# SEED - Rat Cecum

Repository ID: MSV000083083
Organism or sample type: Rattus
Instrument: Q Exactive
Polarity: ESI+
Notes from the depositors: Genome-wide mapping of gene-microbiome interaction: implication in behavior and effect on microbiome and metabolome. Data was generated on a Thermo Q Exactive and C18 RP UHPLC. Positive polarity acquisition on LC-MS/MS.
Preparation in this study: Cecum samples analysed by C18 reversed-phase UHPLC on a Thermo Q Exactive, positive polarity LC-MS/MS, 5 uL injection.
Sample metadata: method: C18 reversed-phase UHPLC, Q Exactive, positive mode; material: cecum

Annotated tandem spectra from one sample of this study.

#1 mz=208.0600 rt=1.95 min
162.0550[100%] (C9H8NO2+ loss of CH2O2)
149.0599[17%] (C9H9O2+ loss of CHNO2)
208.0606[15%] (C10H10NO4+ (precursor))
84.9598[10%]
163.0585[6%]
143.9969[3%]
127.0556[3%]
167.1696[2%]
88.0678[2%]
ID: Likely formula C10H9NO4 ([M+H]+, ion C10H10NO4+).

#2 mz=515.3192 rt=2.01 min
72.0810[100%] (C4H10N+)
171.1490[40%] (C9H19N2O+)
199.1441[26%] (C10H19N2O2+)
228.1342[22%] (C10H18N3O3+)
327.2034[19%] (C15H27N4O4+)
129.1025[15%] (C6H13N2O+)
157.0975[5%] (C7H13N2O2+)
183.1145[5%]
70.9797[4%]
177.8280[4%]
ID: Likely formula C23H42N6O7 ([M+H]+, ion C23H43N6O7+).

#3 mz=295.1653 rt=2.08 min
295.1647[100%] (C15H23N2O4+ (precursor))
195.1125[24%] (C10H15N2O2+)
136.0757[16%] (C8H10NO+)
101.0598[5%] (C5H9O2+)
86.0965[4%] (C5H12N+)
136.0616[3%]
218.1804[3%]
55.0547[2%] (C4H7+)
267.7110[2%]
212.7782[2%]
ID: Ion formula C15H23N2O4+; adduct and structure open.

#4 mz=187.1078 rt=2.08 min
72.0811[100%] (C4H10N+)
159.1130[70%] (C7H15N2O2+ loss of CO)
70.0655[30%] (C4H8N+)
87.0554[30%] (C3H7N2O+)
60.0449[28%] (C2H6NO+)
114.0913[26%] (C6H12NO+ loss of C2H3NO2)
88.0217[24%]
187.1087[7%] (C8H15N2O3+ (precursor))
86.0967[6%] (C5H12N+)
127.0868[5%] (C6H11N2O+ loss of C2H4O2)
ID: Ion formula C8H15N2O3+; adduct and structure open. Class: Carboxylic acids and derivatives.
Ranked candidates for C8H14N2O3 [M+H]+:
- 3-(hydroxymethyl)-6-propan-2-ylpiperazine-2,5-dione, CC(C)C1NC(=O)C(CO)NC1=O (33%)
- none of these (67%)

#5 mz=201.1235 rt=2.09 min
173.1286[100%] (C8H17N2O2+ loss of CO)
72.0811[57%] (C4H10N+)
74.0604[49%] (C3H8NO+)
101.0711[43%] (C4H9N2O+)
128.1069[33%] (C7H14NO+ loss of C2H3NO2)
86.0966[20%] (C5H12N+)
129.1022[15%] (C6H13N2O+ loss of C3H4O2)
84.0445[12%] (C4H6NO+)
56.0499[8%] (C3H6N+)
110.0965[8%] (C7H12N+ loss of C2H5NO3)
ID: Ion formula C9H17N2O3+; adduct and structure open. Class: Carboxylic acids and derivatives.

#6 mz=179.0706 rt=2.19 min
179.0706[100%] (C10H11O3+ (precursor))
123.0441[28%] (C7H7O2+ loss of C3H4O)
161.0597[13%] (C10H9O2+ loss of H2O)
151.0751[9%] (C9H11O2+ loss of CO)
56.9653[8%]
119.0492[7%] (C8H7O+ loss of C2H4O2)
58.0657[2%]
91.0543[2%] (C7H7+ loss of C3H4O3)
137.0596[2%] (C8H9O2+ loss of C2H2O)
97.9914[2%]
ID: Likely formula C10H10O3 ([M+H]+, ion C10H11O3+).
Ranked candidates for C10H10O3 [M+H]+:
- 5,6-dihydroxy-2-methyl-2,3-dihydroinden-1-one, CC1Cc2cc(O)c(O)cc2C1=O (18%)
- 3-(3,4-dihydroxyphenyl)-2-methylprop-2-enal, CC(C=O)=Cc1ccc(O)c(O)c1 (4%)
- 6,7-dihydroxy-3,4-dihydro-2H-naphthalen-1-one, O=C1CCCc2cc(O)c(O)cc21 (3%)
- none of these (75%)

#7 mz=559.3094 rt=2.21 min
72.0811[100%] (C4H10N+)
86.0965[53%] (C5H12N+)
286.1395[52%] (C12H20N3O5+)
171.1129[29%] (C8H15N2O2+)
143.1176[25%] (C7H15N2O+)
187.0711[21%] (C7H11N2O4+)
357.1766[20%] (C15H25N4O6+)
258.1081[16%] (C10H16N3O5+)
185.1289[14%] (C9H17N2O2+)
300.1554[13%] (C13H22N3O5+)
ID: Likely formula C24H42N6O9 ([M+H]+, ion C24H43N6O9+).

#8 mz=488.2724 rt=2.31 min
72.0811[100%] (C4H10N+)
286.1394[38%] (C12H20N3O5+)
143.1182[34%] (C7H15N2O+)
86.0966[33%] (C5H12N+)
159.0765[33%] (C6H11N2O3+)
171.1127[30%] (C8H15N2O2+)
187.0716[30%] (C7H11N2O4+)
132.1021[19%] (C6H14NO2+)
129.1028[7%] (C6H13N2O+)
258.1087[5%] (C10H16N3O5+)
ID: Likely formula C21H37N5O8 ([M+H]+, ion C21H38N5O8+). Class: Carboxylic acids and derivatives.
Ranked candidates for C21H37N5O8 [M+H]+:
- CC(C)CC(NC(=O)C(C)NC(=O)C(CC(=O)O)NC(=O)C(C)NC(=O)C(N)C(C)C)C(=O)O (in silico) (10%)
- none of these (90%)

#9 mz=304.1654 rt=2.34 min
188.0705[100%] (C11H10NO2+ (*C(Cc1c[nH]c2ccccc12)C(=O)O))
72.0811[88%] (C4H10N+ valine immonium)
205.0975[59%] (C11H13N2O2+ (*NC(Cc1c[nH]c2ccccc12)C(=O)O))
159.0916[17%] (C10H11N2+ tryptophan immonium)
239.0031[7%]
146.0600[6%] (C9H8NO+)
73.0847[6%]
206.1017[6%]
ID: Val-trp, C16H21N3O3, [M+H]+, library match (level 2). SMILES c12ccccc1[nH]cc2CC(NC(=O)C(N)C(C)C)C(=O)O

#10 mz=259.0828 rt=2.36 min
259.0822[100%] (C12H11N4O3+ (precursor))
232.0714[14%] (C11H10N3O3+ loss of HCN)
188.0814[14%] (C10H10N3O+ loss of C2HNO2)
84.0809[5%]
ID: Likely formula C12H10N4O3 ([M+H]+, ion C12H11N4O3+).
Ranked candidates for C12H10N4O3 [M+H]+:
- 8-methoxy-7-methyl-1H-benzo[g]pteridine-2,4-dione, COc1cc2nc3[nH]c(=O)[nH]c(=O)c3nc2cc1C (9%)
- 11-hydroxylumichrome, Cc1cc2nc3[nH]c(=O)[nH]c(=O)c3nc2cc1CO (7%)
- none of these (84%)

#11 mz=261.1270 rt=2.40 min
102.0373[100%] (C4H8NS+)
86.0966[63%] (C5H12N+)
261.1265[44%] (C11H21N2O3S+ (precursor))
85.0108[40%] (C4H5S+)
132.1019[36%] (C6H14NO2+)
215.1212[27%] (C10H19N2OS+ loss of CH2O2)
158.1181[25%] (C8H16NO2+)
172.0798[18%] (C8H14NOS+ loss of C3H7NO2)
120.0810[8%] (C8H10N+)
84.0811[6%] (C5H10N+)
ID: Likely formula C11H20N2O3S ([M+H]+, ion C11H21N2O3S+). Class: Carboxylic acids and derivatives.

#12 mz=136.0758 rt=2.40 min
91.0543[100%] (C7H7+ loss of CH3NO)
136.0757[77%] (C8H10NO+ (precursor))
119.0492[60%] (C8H7O+ loss of NH3)
93.0700[3%]
117.9597[3%]
107.0493[3%]
95.0856[3%]
74.9500[3%]
ID: Ion formula C8H10NO+; adduct and structure open.

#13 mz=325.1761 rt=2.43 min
325.1756[100%] (C16H25N2O5+ (precursor))
225.1234[10%] (C11H17N2O3+)
207.1128[10%] (C11H15N2O2+)
307.1648[5%] (C16H23N2O4+ loss of H2O)
101.0597[4%] (C5H9O2+)
55.0547[3%] (C4H7+)
126.0549[2%] (C6H8NO2+)
83.0494[1%] (C5H7O+)
125.0711[1%] (C6H9N2O+)
226.1273[1%]
ID: Tentative composition C16H25N2O5+.

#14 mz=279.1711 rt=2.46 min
120.0808[100%] (C8H10N+)
70.0654[24%] (C4H8N+)
86.0965[11%] (C5H12N+)
72.0811[5%] (C4H10N+)
279.1705[4%] (C15H23N2O3+ (precursor))
132.1016[3%] (C6H14NO2+)
121.0838[3%]
80.9480[3%]
131.1366[2%]
ID: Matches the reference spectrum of H-Phe-Leu-OH. Formula C15H22N2O3, ion [M+H]+, structure C(N)(Cc1ccccc1)C(=O)NC(CC(C)C)C(=O)O. Ambiguous: Phenylalanylisoleucine (CCC(C)C(NC(=O)C(N)Cc1ccccc1)C(=O)O) fits too.

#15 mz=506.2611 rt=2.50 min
217.1184[100%] (C9H17N2O4+)
70.0654[64%] (C4H8N+)
120.0809[61%] (C8H10N+)
86.0972[4%]
322.0183[4%]
143.0815[4%]
72.0812[3%]
110.1392[3%]
50.9946[2%]
ID: Likely formula C24H35N5O7 ([M+H]+, ion C24H36N5O7+).
Ranked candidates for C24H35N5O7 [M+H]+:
- CC(N)C(=O)NC(C)C(=O)NC(Cc1ccccc1)C(=O)N1CCCC1C(=O)NC(C(=O)O)C(C)O (in silico) (17%)
- none of these (83%)

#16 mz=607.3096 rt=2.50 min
70.0655[100%] (C4H8N+)
120.0809[95%] (C8H10N+)
318.1661[55%] (C13H24N3O6+)
199.1079[34%] (C9H15N2O3+)
171.1124[25%] (C8H15N2O2+)
282.1443[16%] (C13H20N3O4+)
221.1137[16%]
300.1554[12%] (C13H22N3O5+)
185.0921[9%] (C8H13N2O3+)
203.1026[9%] (C8H15N2O4+)
ID: Ion formula C28H43N6O9+; adduct and structure open.

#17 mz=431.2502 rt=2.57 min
86.0965[100%] (C5H12N+)
72.0811[33%] (C4H10N+)
243.1348[26%] (C11H19N2O4+)
143.1182[26%] (C7H15N2O+)
70.0655[12%] (C4H8N+)
171.1129[11%] (C8H15N2O2+)
185.1285[10%] (C9H17N2O2+)
197.1281[9%] (C10H17N2O2+)
132.1025[8%] (C6H14NO2+)
129.1026[7%] (C6H13N2O+)
ID: Likely formula C19H34N4O7 ([M+H]+, ion C19H35N4O7+).

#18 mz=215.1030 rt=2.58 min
72.0811[100%] (C4H10N+)
70.0654[46%] (C4H8N+)
86.0965[38%] (C5H12N+)
187.1443[36%]
74.0603[26%] (C3H8NO+)
101.0711[19%] (C4H9N2O+)
169.0969[10%] (C8H13N2O2+ loss of CH2O2)
84.0445[6%] (C4H6NO+)
142.1225[6%]
56.0499[5%] (C3H6N+)
ID: Ion formula C9H15N2O4+; adduct and structure open.

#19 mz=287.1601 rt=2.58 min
85.0398[100%] (C3H5N2O+)
287.1604[58%] (C13H23N2O5+ (precursor))
251.1410[21%]
269.1500[11%] (C13H21N2O4+ loss of H2O)
208.1335[5%] (C12H18NO2+ loss of CH5NO3)
139.1118[5%] (C9H15O+)
70.0654[5%] (C4H8N+)
86.0968[4%]
61.0401[4%]
185.1177[4%]
ID: Likely formula C13H22N2O5 ([M+H]+, ion C13H23N2O5+).
Ranked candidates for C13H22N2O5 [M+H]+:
- O=C(O)CCCCCCCC(C(=O)O)C1CNC(=O)N1 (in silico) (13%)
- none of these (87%)

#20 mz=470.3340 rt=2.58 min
244.1654[100%] (C11H22N3O3+)
70.0654[74%] (C4H8N+)
86.0967[48%] (C5H12N+)
129.1021[35%] (C6H13N2O+)
147.1129[29%] (C6H15N2O2+)
84.0810[29%] (C5H10N+)
199.1806[20%] (C11H23N2O+)
470.3347[20%] (C23H44N5O5+ (precursor))
226.1553[11%] (C11H20N3O2+)
227.1752[7%] (C12H23N2O2+)
ID: Ion formula C23H44N5O5+; adduct and structure open. Class: Polypeptides.

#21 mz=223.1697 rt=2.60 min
95.0856[100%] (C7H11+)
81.0701[43%] (C6H9+)
163.1482[38%] (C12H19+ loss of C2H4O2)
107.0856[37%] (C8H11+)
223.1693[37%] (C14H23O2+ (precursor))
123.1168[30%] (C9H15+)
109.1014[26%] (C8H13+)
205.1587[16%] (C14H21O+ loss of H2O)
121.1012[16%] (C9H13+)
67.0545[12%] (C5H7+)
ID: Ion formula C14H23O2+; adduct and structure open.

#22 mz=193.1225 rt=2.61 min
133.1012[100%] (C10H13+ loss of C2H4O2)
135.0440[32%] (C8H7O2+ loss of C4H10)
193.1224[22%] (C12H17O2+ (precursor))
147.1169[13%] (C11H15+ loss of CH2O2)
175.1117[13%] (C12H15O+ loss of H2O)
105.0700[11%] (C8H9+ loss of C4H8O2)
58.0655[8%]
91.0541[7%] (C7H7+)
134.1045[4%]
135.0804[4%] (C9H11O+ loss of C3H6O)
ID: Ion formula C12H17O2+; adduct and structure open.

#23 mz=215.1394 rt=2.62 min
70.0655[100%] (C4H8N+)
86.0965[42%] (C5H12N+)
215.1392[27%] (C10H19N2O3+ (precursor))
72.0811[15%] (C4H10N+)
187.1433[12%] (C9H19N2O2+ loss of CO)
84.9596[12%]
157.0263[10%]
176.9378[10%]
84.0806[9%] (C5H10N+)
208.8588[7%]
ID: Likely formula C10H18N2O3 ([M+H]+, ion C10H19N2O3+). Class: Carboxylic acids and derivatives.
Ranked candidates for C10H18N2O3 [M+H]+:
- H-Pro-Val-OH, CC(C)C(NC(=O)C1CCCN1)C(=O)O (26%)
- none of these (74%)

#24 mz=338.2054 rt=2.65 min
338.2050[100%] (C15H29N3NaO4+ (precursor))
225.1212[42%] (C9H18N2NaO3+)
154.0840[17%] (C6H13NNaO2+)
86.0963[4%] (C5H12N+)
84.0807[4%] (C5H10N+)
70.0656[4%] (C4H8N+)
325.6789[4%]
206.8095[3%]
70.9917[3%]
62.0910[3%]
ID: Likely formula C15H29N3O4 ([M+Na]+, ion C15H29N3NaO4+).

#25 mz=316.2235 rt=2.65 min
86.0966[100%] (C5H12N+)
157.1334[71%] (C8H17N2O+)
120.0810[20%] (C8H10N+)
185.1285[18%] (C9H17N2O2+)
87.0563[6%]
144.1019[5%] (C7H14NO2+)
129.1025[5%] (C6H13N2O+)
171.1170[5%] (C13H15+)
91.0253[4%]
102.0910[4%] (C5H12NO+)
ID: Likely formula C15H29N3O4 ([M+H]+, ion C15H30N3O4+).
Ranked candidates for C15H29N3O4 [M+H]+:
- Ala-Ile-Ile, CCC(C)C(NC(=O)C(NC(=O)C(C)N)C(C)CC)C(=O)O (8%)
- Ala-Ile-Leu, CCC(C)C(NC(=O)C(C)N)C(=O)NC(CC(C)C)C(=O)O (6%)
- Ala-Leu-Ile, CCC(C)C(NC(=O)C(CC(C)C)NC(=O)C(C)N)C(=O)O (5%)
- Ala-Leu-Leu, CC(C)CC(NC(=O)C(CC(C)C)NC(=O)C(C)N)C(=O)O (3%)
- none of these (78%)

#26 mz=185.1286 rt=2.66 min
86.0966[100%] (C5H12N+ loss of C4H5NO2)
126.0913[24%] (C7H12NO+ loss of C2H5NO)
84.9598[18%]
157.1336[12%] (C8H17N2O+ loss of CO)
153.0547[6%]
69.0703[5%] (C5H9+)
143.9971[2%]
102.9704[2%]
174.0538[2%]
154.0628[2%]
ID: Ion formula C9H17N2O2+; adduct and structure open. Class: Carboxylic acids and derivatives.

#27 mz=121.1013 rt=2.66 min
121.1012[100%] (C9H13+ (precursor))
93.0699[94%] (C7H9+ loss of C2H4)
79.0544[77%] (C6H7+ loss of C3H6)
67.0546[33%] (C5H7+ loss of C4H6)
91.0543[6%] (C7H7+ loss of C2H6)
55.0548[5%] (C4H7+ loss of C5H6)
94.0731[4%]
80.0578[3%]
105.0699[3%]
97.0077[2%]
ID: Ion formula C9H13+; adduct and structure open.

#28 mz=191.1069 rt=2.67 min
163.1118[100%] (C11H15O+ loss of CO)
191.1065[98%] (C12H15O2+ (precursor))
131.0856[81%] (C10H11+ loss of C2H4O2)
145.1012[55%] (C11H13+ loss of CH2O2)
149.0964[44%] (C10H13O+ loss of C2H2O)
173.0961[23%] (C12H13O+ loss of H2O)
135.1168[20%] (C10H15+ loss of C2O2)
67.0546[19%] (C5H7+)
147.0805[17%] (C10H11O+ loss of C2H4O)
119.0853[16%] (C9H11+ loss of C3H4O2)
ID: Ion formula C12H15O2+; adduct and structure open. Possibly formed in the source.

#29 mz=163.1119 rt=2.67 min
163.1118[100%] (C11H15O+ (precursor))
135.1168[40%] (C10H15+ loss of CO)
119.0856[32%] (C9H11+ loss of C2H4O)
93.0700[24%] (C7H9+ loss of C4H6O)
107.0855[22%] (C8H11+ loss of C3H4O)
79.0544[17%] (C6H7+ loss of C5H8O)
145.1012[16%] (C11H13+ loss of H2O)
81.0701[7%] (C6H9+ loss of C5H6O)
91.0542[6%] (C7H7+ loss of C4H8O)
139.9824[5%]
ID: Ion formula C11H15O+; adduct and structure open.

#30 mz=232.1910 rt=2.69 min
232.1908[100%] (C12H26NO3+ (precursor))
112.0758[44%] (C6H10NO+)
86.0965[33%] (C5H12N+)
214.1800[33%] (C12H24NO2+ loss of H2O)
120.0808[29%] (C8H10N+)
84.0810[11%] (C5H10N+)
101.0599[10%] (C5H9O2+)
196.1710[9%]
72.0811[8%] (C4H10N+)
174.1278[8%]
ID: Ion formula C12H26NO3+; adduct and structure open.
